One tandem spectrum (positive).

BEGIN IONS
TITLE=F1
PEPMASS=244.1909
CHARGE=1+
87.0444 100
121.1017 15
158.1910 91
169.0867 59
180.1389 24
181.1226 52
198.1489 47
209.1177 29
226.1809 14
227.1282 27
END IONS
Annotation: Ion formula C13H26NO3+; adduct and structure open. Estimated probability 0.98. Retention 6.1 min.
Peak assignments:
87.0444 = C4H7O2+
121.1017 = C9H13+
158.1910 = C10H24N+ (loss of C3H2O3)
180.1389 = C11H18NO+ (loss of C2H8O2)
181.1226 = C11H17O2+ (loss of C2H9NO)
198.1489 = C11H20NO2+ (loss of C2H6O)
226.1809 = C13H24NO2+ (loss of H2O)

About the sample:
Source given for the study: environmental samples
MS platform: Q-Exactive
Preparation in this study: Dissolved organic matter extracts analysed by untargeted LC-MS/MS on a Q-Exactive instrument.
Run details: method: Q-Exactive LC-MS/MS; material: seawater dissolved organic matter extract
Project: DOM Scripps Pier - 02162016
Tags: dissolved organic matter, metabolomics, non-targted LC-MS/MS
